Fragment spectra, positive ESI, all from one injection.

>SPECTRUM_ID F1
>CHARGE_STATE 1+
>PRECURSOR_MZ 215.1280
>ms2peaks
215.128 [100] = C11H19O4+ precursor
133.101 [91] = C10H13+
151.112 [53] = C10H15O+
91.054 [24] = C7H7+
109.101 [20] = C8H13+
161.096 [17] = C11H13O+
197.118 [13] = C11H17O3+
107.086 [12] = C8H11+
134.105 [12]
97.065 [10] = C6H9O+
93.070 [9] = C7H9+
81.070 [9] = C6H9+
179.107 [8] = C11H15O2+
67.055 [8] = C5H7+
181.122 [7]
105.070 [7] = C8H9+
198.149 [7]
99.044 [6] = C5H7O2+
168.138 [5]
95.086 [5] = C7H11+
116.071 [5]
119.086 [5] = C9H11+
85.065 [4] = C5H9O+
121.101 [4] = C9H13+
152.115 [4]
55.055 [4] = C4H7+
69.070 [4] = C5H9+
97.101 [4] = C7H13+
143.086 [4] = C11H11+
181.086 [4]
123.081 [4]
83.086 [3] = C6H11+
163.112 [3]
169.123 [3] = C10H17O2+
112.076 [3]
162.099 [3]
Interpretation: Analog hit: Dodecanedioic acid | O=C(O)CCCCCCCCCCC(=O)O | [M+H]+ | delta -16.0313 | -CH4. That gives C11H18O4 ([M+H]+). The scaffold is a hypothesis. RT 199 s.

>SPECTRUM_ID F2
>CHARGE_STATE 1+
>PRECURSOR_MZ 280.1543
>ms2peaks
136.076 [100] = C8H10NO+
182.082 [82] = C9H12NO3+
165.055 [47] = C9H9O3+
262.142 [30]
259.086 [26]
280.154 [18] = C15H22NO4+ precursor
107.049 [15] = C7H7O+
109.065 [13] = C7H9O+
99.044 [13] = C5H7O2+
166.087 [12] = C9H12NO2+
119.086 [11] = C9H11+
149.096 [10] = C10H13O+
120.081 [10] = C8H10N+
183.085 [10]
71.086 [10] = C5H11+
81.070 [10] = C6H9+
86.097 [9] = C5H12N+
137.096 [9] = C9H13O+
91.892 [8]
133.101 [8] = C10H13+
71.049 [8] = C4H7O+
161.096 [8] = C11H13O+
147.081 [8] = C10H11O+
216.951 [8]
121.101 [8] = C9H13+
262.180 [8]
277.096 [7]
121.065 [7] = C8H9O+
153.091 [7] = C9H13O2+
111.081 [7] = C7H11O+
113.060 [7] = C6H9O2+
93.070 [7] = C7H9+
236.129 [7] = C13H18NO3+
245.153 [6]
85.065 [6] = C5H9O+
150.091 [6] = C9H12NO+
Interpretation: Ion formula C15H22NO4+; adduct and structure open. Class: Carboxylic acids and derivatives. (p = 1.00). RT 201 s.

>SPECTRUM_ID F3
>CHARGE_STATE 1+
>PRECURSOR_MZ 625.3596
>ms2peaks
344.173 [100] = C19H24N2O4+•
468.249 [53] = C26H34N3O5+
301.155 [42] = C17H21N2O3+
343.165 [29] = C19H23N2O4+
180.102 [24] = C10H14NO2+
593.334 [20] = C33H45N4O6+
345.177 [18]
329.150 [16] = C18H21N2O4+
469.254 [14]
231.113 [13] = C13H15N2O2+
285.161 [13] = C17H21N2O2+
55.055 [13] = C4H7+
289.154 [12] = C16H21N2O3+
83.086 [12] = C6H11+
126.092 [12] = C7H12NO+
184.074 [11]
302.159 [8]
273.160 [7] = C16H21N2O2+
298.793 [6]
616.759 [5]
566.153 [5]
147.989 [5] = C3H2NO6+
610.224 [5]
594.336 [5]
579.965 [5]
469.130 [5]
128.105 [5]
159.101 [5]
Interpretation: Likely formula C34H48N4O7 ([M+H]+, ion C34H49N4O7+). Class: Tetrapyrroles and derivatives. (p = 0.96). RT 204 s.

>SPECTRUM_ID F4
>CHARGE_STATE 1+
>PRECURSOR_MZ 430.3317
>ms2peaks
430.332 [100] = C27H44NO3+ precursor
128.071 [31] = C6H10NO2+
100.076 [4] = C5H10NO+
273.222 [4] = C19H29O+
99.044 [3] = C5H7O2+
109.065 [3] = C7H9O+
81.034 [3] = C5H5O+
95.086 [2] = C7H11+
161.133 [2] = C12H17+
255.211 [2] = C19H27+
156.102 [2] = C8H14NO2+
107.086 [2] = C8H11+
127.076 [2] = C7H11O2+
85.065 [2] = C5H9O+
161.096 [2] = C11H13O+
123.081 [2] = C8H11O+
81.070 [2] = C6H9+
209.118 [2] = C12H17O3+
147.117 [2] = C11H15+
121.101 [2] = C9H13+
140.108 [2] = C8H14NO+
125.096 [2] = C8H13O+
306.133 [2]
109.101 [2] = C8H13+
149.096 [2] = C10H13O+
238.180 [2] = C14H24NO2+
145.102 [1] = C11H13+
163.112 [1] = C11H15O+
155.107 [1] = C9H15O2+
133.102 [1] = C10H13+
125.060 [1] = C7H9O2+
171.117 [1] = C13H15+
139.076 [1] = C8H11O2+
129.074 [1]
183.102 [1] = C10H15O3+
83.049 [1] = C5H7O+
Interpretation: Likely formula C27H43NO3 ([M+H]+, ion C27H44NO3+). (p = 0.87). RT 205 s.

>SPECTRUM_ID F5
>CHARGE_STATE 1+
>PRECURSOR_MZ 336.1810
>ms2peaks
176.071 [100] = C10H10NO2+
130.065 [41] = C9H8N+
222.076 [26] = C11H12NO4+
290.174 [14] = C17H24NO3+
177.074 [10]
146.097 [10] = C10H12N+
192.102 [8] = C11H14NO2+
210.113 [7] = C11H16NO3+
283.169 [6]
336.184 [5] = C18H26NO5+ precursor
197.132 [5] = C15H17+
191.143 [5] = C13H19O+
173.133 [5] = C13H17+
215.143 [5] = C15H19O+
95.086 [5] = C7H11+
131.069 [4]
319.190 [4]
109.065 [4] = C7H9O+
301.180 [4]
81.070 [4] = C6H9+
81.034 [4] = C5H5O+
194.118 [4]
123.081 [4]
107.086 [4]
105.070 [4]
99.044 [4]
166.086 [4]
213.164 [3]
119.086 [3]
71.086 [3]
135.117 [3]
99.081 [3]
93.070 [3]
171.117 [3]
120.081 [3]
135.081 [3]
Interpretation: Likely formula C18H25NO5 ([M+H]+, ion C18H26NO5+). Class: Carboxylic acids and derivatives. (p = 0.95). RT 207 s.
Candidates for C18H25NO5 [M+H]+, with the chance of each: CCCCCC(=O)CC(NC(Cc1ccccc1)C(=O)O)C(=O)O (in silico), p=17%; not listed, p=83%

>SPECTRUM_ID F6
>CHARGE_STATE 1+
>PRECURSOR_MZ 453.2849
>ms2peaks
215.143 [100] = C15H19O+
241.159 [75] = C17H21O+
197.133 [68] = C15H17+
171.117 [52] = C13H15+
283.169 [52]
175.112 [51] = C12H15O+
301.180 [46]
265.159 [39]
223.148 [36] = C17H19+
191.143 [32] = C13H19O+
169.101 [23] = C13H13+
173.133 [23] = C13H17+
247.148 [22] = C19H19+
105.070 [19] = C8H9+
199.149 [18] = C15H19+
255.174 [17]
173.096 [16] = C12H13O+
216.147 [15]
159.117 [14] = C12H15+
157.101 [14] = C12H13+
319.190 [14] = C19H27O4+
231.174 [14] = C16H23O+
187.112 [14] = C13H15O+
259.169 [13] = C17H23O2+
201.128 [13] = C14H17O+
189.128 [12] = C13H17O+
237.164 [12] = C18H21+
161.096 [12] = C11H13O+
131.086 [12] = C10H11+
198.136 [12]
302.184 [11]
242.162 [11]
195.117 [11] = C15H15+
145.101 [10] = C11H13+
81.070 [10] = C6H9+
213.164 [10] = C16H21+
Interpretation: Likely formula C25H40O7 ([M+H]+, ion C25H41O7+). (p = 0.98). RT 207 s.
Candidates for C25H40O7 [M+H]+, with the chance of each: CCC(C)(C)C(=O)OC1CC(C)C(O)C2=CC(O)C(C)C(CCC3CC(O)CC(=O)O3)C21, p=9%; CCC(C)(C)C(=O)OC1CC(CO)C=C2C=CC(C)C(CCC(O)CC(O)CC(=O)O)C21, p=7%; not listed, p=84%

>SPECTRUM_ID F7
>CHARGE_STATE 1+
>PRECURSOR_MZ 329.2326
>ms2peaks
155.107 [100] = C9H15O2+
169.086 [94] = C9H13O3+
189.128 [87]
123.081 [86] = C8H11O+
127.112 [81] = C8H15O+
211.170 [75] = C13H23O2+
275.201 [70] = C18H27O2+
107.086 [48] = C8H11+
295.190 [47] = C17H27O4+
125.096 [46] = C8H13O+
293.211 [45] = C18H29O3+
149.096 [40] = C10H13O+
209.118 [38]
165.127 [37] = C11H17O+
311.222 [37] = C18H31O4+
312.254 [36]
193.159 [36] = C13H21O+
81.070 [31] = C6H9+
93.070 [31] = C7H9+
71.049 [30] = C4H7O+
141.091 [29] = C8H13O2+
257.190 [29] = C18H25O+
267.159 [29] = C15H23O4+
313.165 [29]
121.101 [28] = C9H13+
119.086 [27] = C9H11+
109.101 [27] = C8H13+
195.040 [27]
85.065 [25] = C5H9O+
99.044 [25] = C5H7O2+
167.107 [25] = C10H15O2+
175.148 [24] = C13H19+
151.112 [23] = C10H15O+
133.102 [23] = C10H13+
95.086 [22] = C7H11+
147.117 [22] = C11H15+
Interpretation: Likely formula C18H32O5 ([M+H]+, ion C18H33O5+). (p = 0.83). RT 207 s.

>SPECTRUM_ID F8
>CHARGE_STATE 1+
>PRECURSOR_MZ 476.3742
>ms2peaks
476.374 [100] = C29H50NO4+ precursor
162.128 [24] = C11H16N+
458.363 [19] = C29H48NO3+
180.102 [18] = C10H14NO2+
206.082 [17] = C11H12NO3+
140.108 [16] = C8H14NO+
331.165 [16]
104.107 [12] = C5H14NO+
162.091 [9] = C10H12NO+
95.086 [9] = C7H11+
121.101 [8] = C9H13+
183.102 [8] = C10H15O3+
86.096 [7] = C5H12N+
83.049 [7] = C5H7O+
91.893 [7]
314.139 [7]
184.074 [7] = C9H12O4+•
193.899 [7]
182.892 [7]
97.065 [6] = C6H9O+
175.813 [6]
126.092 [6] = C7H12NO+
149.097 [6] = C10H13O+
105.070 [6] = C8H9+
71.049 [6] = C4H7O+
56.983 [5]
50.922 [4]
Interpretation: Tentative composition C29H50NO4+. (p = 0.88). RT 218 s.

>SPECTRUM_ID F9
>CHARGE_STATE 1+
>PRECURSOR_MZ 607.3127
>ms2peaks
166.086 [100] = C9H12NO2+
168.102 [37] = C9H14NO2+
291.171 [27] = C16H23N2O3+
293.186 [20] = C16H25N2O3+
180.102 [19] = C10H14NO2+
148.076 [18] = C9H10NO+
273.160 [11] = C16H21N2O2+
303.170 [8] = C17H23N2O3+
545.181 [7]
108.081 [7] = C7H10N+
89.060 [6]
150.092 [5] = C9H12NO+
367.209 [4]
133.065 [4] = C9H9O+
305.150 [4] = C16H21N2O4+
136.113 [4]
167.090 [4]
83.086 [4]
486.268 [4]
147.152 [3]
411.123 [3]
174.823 [3]
182.943 [3]
147.107 [3]
156.987 [3]
69.882 [3]
Interpretation: Likely formula C33H42N4O7 ([M+H]+, ion C33H43N4O7+). Class: Tetrapyrroles and derivatives. (p = 0.90). RT 234 s.

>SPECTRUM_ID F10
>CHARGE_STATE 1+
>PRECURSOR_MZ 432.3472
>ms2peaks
432.347 [100] = C27H46NO3+ precursor
414.337 [25] = C27H44NO2+
162.128 [15] = C11H16N+
140.107 [9] = C8H14NO+
297.106 [9]
415.340 [9]
81.070 [5] = C6H9+
220.097 [5] = C12H14NO3+
209.118 [5] = C12H17O3+
397.224 [5]
109.101 [4] = C8H13+
274.224 [4]
99.044 [4] = C5H7O2+
255.211 [4] = C19H27+
163.112 [4] = C11H15O+
89.060 [4]
107.086 [4] = C8H11+
147.117 [4] = C11H15+
91.891 [3]
141.091 [3] = C8H13O2+
149.096 [3] = C10H13O+
97.065 [3] = C6H9O+
221.100 [3]
86.096 [3] = C5H12N+
125.096 [3] = C8H13O+
159.117 [3] = C12H15+
167.106 [3] = C10H15O2+
95.086 [3] = C7H11+
153.091 [3] = C9H13O2+
101.060 [3] = C5H9O2+
99.081 [3] = C6H11O+
197.133 [3] = C15H17+
85.065 [3] = C5H9O+
131.086 [3] = C10H11+
133.102 [3] = C10H13+
191.106 [2] = C12H15O2+
Interpretation: Likely formula C27H45NO3 ([M+H]+, ion C27H46NO3+). Class: Steroids and steroid derivatives. (p = 0.85). RT 235 s.
Candidates for C27H45NO3 [M+H]+, with the chance of each: Peimine, CC1CCC2N(C1)CC1C3CC4C(CC(O)C5CC(O)CCC54C)C3CCC1C2(C)O, p=7%; CC1CNC2(CC1O)OC1CC3C4CCC5CC(O)CCC5(C)C4CCC3(C)C1C2C, p=5%; CC1CCC2C(C)C3CCC4(O)C(CC5C4CC(O)C4CC(O)CCC45C)C3CN2C1, p=3%; not listed, p=85%

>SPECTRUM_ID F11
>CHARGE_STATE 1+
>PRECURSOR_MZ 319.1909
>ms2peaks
223.148 [100] = C17H19+
213.164 [91] = C16H21+
171.117 [69] = C13H15+
231.174 [53] = C16H23O+
197.133 [52] = C15H17+
157.101 [44] = C12H13+
265.159 [36] = C19H21O+
283.169 [35] = C19H23O2+
249.185 [33] = C16H25O2+
131.086 [31] = C10H11+
143.086 [29] = C11H11+
215.143 [27] = C15H19O+
145.101 [24] = C11H13+
199.149 [23] = C15H19+
247.148 [20] = C19H19+
155.086 [18] = C12H11+
115.076 [18] = C6H11O2+
159.117 [16] = C12H15+
214.168 [15]
172.121 [15]
121.101 [15] = C9H13+
95.086 [14] = C7H11+
224.152 [14]
93.070 [14] = C7H9+
301.180 [13] = C19H25O3+
232.178 [12]
241.159 [11] = C17H21O+
83.086 [11] = C6H11+
123.081 [11] = C8H11O+
143.070 [10] = C7H11O3+
81.070 [10] = C6H9+
283.155 [9]
97.065 [9] = C6H9O+
237.164 [9] = C18H21+
105.070 [9] = C8H9+
319.188 [9] = C19H27O4+ precursor
Interpretation: Ion formula C19H27O4+; adduct and structure open. (p = 1.00). RT 238 s.

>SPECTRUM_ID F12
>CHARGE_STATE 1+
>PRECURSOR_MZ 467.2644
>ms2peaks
245.154 [100] = C16H21O2+
183.117 [71] = C14H15+
251.143 [69] = C18H19O+
269.154 [61]
199.149 [58] = C15H19+
233.133 [51] = C18H17+
209.133 [50] = C16H17+
157.101 [49] = C12H13+
203.107 [47] = C13H15O2+
159.117 [28] = C12H15+
273.149 [25] = C17H21O3+
155.086 [24] = C12H11+
227.143 [21] = C16H19O+
223.148 [21] = C17H19+
246.157 [19]
229.122 [17] = C15H17O2+
145.101 [16] = C11H13+
185.133 [16] = C14H17+
315.159 [16]
252.146 [15]
143.086 [14] = C11H11+
207.117 [13] = C16H15+
270.157 [13]
123.044 [12] = C7H7O2+
85.065 [11] = C5H9O+
297.149 [10]
147.117 [10] = C11H15+
184.120 [9]
234.136 [9]
181.101 [9] = C14H13+
210.136 [9]
287.164 [8] = C18H23O3+
200.152 [8]
197.133 [8] = C15H17+
167.086 [7] = C13H11+
169.101 [7] = C13H13+
Interpretation: Likely formula C25H38O8 ([M+H]+, ion C25H39O8+). (p = 0.96). RT 240 s.

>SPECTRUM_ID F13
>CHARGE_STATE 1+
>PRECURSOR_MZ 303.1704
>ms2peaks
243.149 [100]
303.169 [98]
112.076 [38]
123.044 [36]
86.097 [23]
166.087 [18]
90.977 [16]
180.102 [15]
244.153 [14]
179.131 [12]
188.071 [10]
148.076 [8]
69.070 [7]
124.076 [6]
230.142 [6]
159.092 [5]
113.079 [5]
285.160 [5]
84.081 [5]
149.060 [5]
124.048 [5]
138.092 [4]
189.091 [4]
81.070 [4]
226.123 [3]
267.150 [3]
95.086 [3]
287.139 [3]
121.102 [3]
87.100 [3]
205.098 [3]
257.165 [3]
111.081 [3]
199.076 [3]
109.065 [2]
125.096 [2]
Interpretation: No annotation. RT 241 s.

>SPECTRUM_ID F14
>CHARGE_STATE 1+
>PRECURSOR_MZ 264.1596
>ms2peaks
120.081 [100] = C8H10N+ phenylalanine immonium
166.086 [72] = C9H12NO2+ (*NC(Cc1ccccc1)C(=O)O)
148.076 [16]
71.086 [10] = C5H11+ (*CCCCC)
128.954 [10]
99.080 [8] = C6H11O+ (*C(=O)CCCCC)
121.084 [7]
167.090 [6]
207.102 [6]
218.155 [5] = C14H20NO+
109.101 [4]
95.086 [4]
121.101 [4]
264.159 [3] = C15H22NO3+ precursor
91.892 [3]
89.889 [3]
81.070 [3]
134.015 [3]
119.086 [3]
114.113 [2]
162.069 [2]
81.039 [2]
Interpretation: Level 2: Phe-C6:0 | C15H21NO3 | [M+H]+ | CCCCCC(=O)NC(Cc1ccccc1)C(=O)O. RT 244 s.

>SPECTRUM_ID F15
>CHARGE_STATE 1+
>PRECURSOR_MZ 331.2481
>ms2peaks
149.060 [100] = C9H9O2+
295.227 [49] = C18H31O3+
277.217 [37] = C18H29O2+
95.086 [33] = C7H11+
121.101 [27] = C9H13+
81.070 [21] = C6H9+
127.076 [21] = C7H11O2+
85.101 [20] = C6H13+
278.220 [16]
139.112 [16] = C9H15O+
67.055 [16] = C5H7+
93.070 [15] = C7H9+
189.112 [15] = C9H17O4+
69.070 [15] = C5H9+
107.086 [15] = C8H11+
113.096 [14] = C7H13O+
147.117 [13] = C11H15+
99.081 [12] = C6H11O+
109.101 [12] = C8H13+
119.086 [12] = C9H11+
97.065 [12] = C6H9O+
79.055 [11] = C6H7+
97.101 [10] = C7H13+
111.081 [10] = C7H11O+
165.127 [9] = C11H17O+
203.128 [9] = C10H19O4+
71.086 [9] = C5H11+
125.097 [8] = C8H13O+
155.107 [8] = C9H15O2+
57.070 [8] = C4H9+
141.091 [8] = C8H13O2+
179.144 [7] = C12H19O+
141.128 [7] = C9H17O+
135.117 [7] = C10H15+
123.081 [7] = C8H11O+
105.070 [7] = C8H9+
Interpretation: Likely formula C18H34O5 ([M+H]+, ion C18H35O5+). (p = 0.93). RT 245 s.

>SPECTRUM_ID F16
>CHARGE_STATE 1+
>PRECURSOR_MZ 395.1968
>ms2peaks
289.155 [100] = C16H21N2O3+
107.049 [40] = C7H7O+
229.134 [20] = C14H17N2O+
290.158 [14]
98.060 [9] = C5H8NO+
395.199 [9] = C23H27N2O4+ precursor
125.096 [6] = C8H13O+
189.112 [6] = C9H17O4+
91.891 [6]
81.070 [4] = C6H9+
89.060 [4]
99.080 [4]
99.044 [3]
137.096 [3]
95.085 [3]
108.053 [3]
119.086 [3]
123.081 [3]
372.205 [3]
165.128 [3]
104.052 [3]
193.893 [3]
170.041 [3]
169.900 [3]
379.123 [3]
297.093 [3]
152.071 [3]
85.065 [2]
105.070 [2]
159.066 [2]
53.908 [2]
205.907 [2]
112.861 [2]
55.021 [2]
60.934 [2]
53.025 [2]
Interpretation: Likely formula C23H26N2O4 ([M+H]+, ion C23H27N2O4+). (p = 0.93). RT 246 s.

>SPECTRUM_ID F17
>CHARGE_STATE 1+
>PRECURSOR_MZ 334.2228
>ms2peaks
175.097 [100] = C8H15O4+
81.034 [68] = C5H5O+
129.091 [61] = C7H13O2+
83.086 [54] = C6H11+
111.081 [36] = C7H11O+
157.086 [31] = C8H13O3+
125.096 [28] = C8H13O+
90.977 [24]
55.055 [16] = C4H7+
189.112 [16] = C9H17O4+
69.070 [15] = C5H9+
299.185 [14] = C16H27O5+
95.086 [12] = C7H11+
97.101 [11] = C7H13+
91.892 [11]
97.065 [11] = C6H9O+
171.102 [11] = C9H15O3+
85.065 [11] = C5H9O+
137.096 [10] = C9H13O+
158.089 [10]
193.096 [9]
160.021 [9]
93.070 [9] = C7H9+
187.006 [8]
305.140 [8]
121.901 [8]
154.119 [8]
142.887 [8]
102.908 [7]
114.898 [7]
57.987 [7]
53.039 [6] = C4H5+
Interpretation: Likely formula C16H28O6 ([M+NH4]+, ion C16H32NO6+). (p = 0.93). RT 251 s.

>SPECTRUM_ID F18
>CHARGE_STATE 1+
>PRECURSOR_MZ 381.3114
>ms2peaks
363.301 [100] = C22H39N2O2+
72.081 [35] = C4H10N+
346.275 [32] = C22H36NO2+
292.227 [23] = C18H30NO2+
381.311 [22] = C22H41N2O3+ precursor
364.304 [19]
151.076 [18] = C9H11O2+
163.075 [18] = C10H11O2+
275.201 [16]
69.070 [13] = C5H9+
90.977 [11]
95.086 [9] = C7H11+
347.277 [8]
205.959 [8]
322.163 [7]
193.895 [6]
149.096 [6] = C10H13O+
131.085 [6] = C10H11+
165.091 [6] = C10H13O2+
224.038 [6]
121.929 [6]
238.292 [6]
191.108 [6] = C12H15O2+
57.948 [6]
317.709 [6]
104.063 [5]
111.006 [5]
123.081 [5] = C8H11O+
82.034 [5]
Interpretation: Likely formula C22H40N2O3 ([M+H]+, ion C22H41N2O3+). (p = 0.91). RT 251 s.

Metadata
Organism: Homo sapiens
MS platform: Q Exactive
Study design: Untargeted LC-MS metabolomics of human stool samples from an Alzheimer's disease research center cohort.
Sample metadata: material: stool
Title: U19 Stanford ADRC Samples
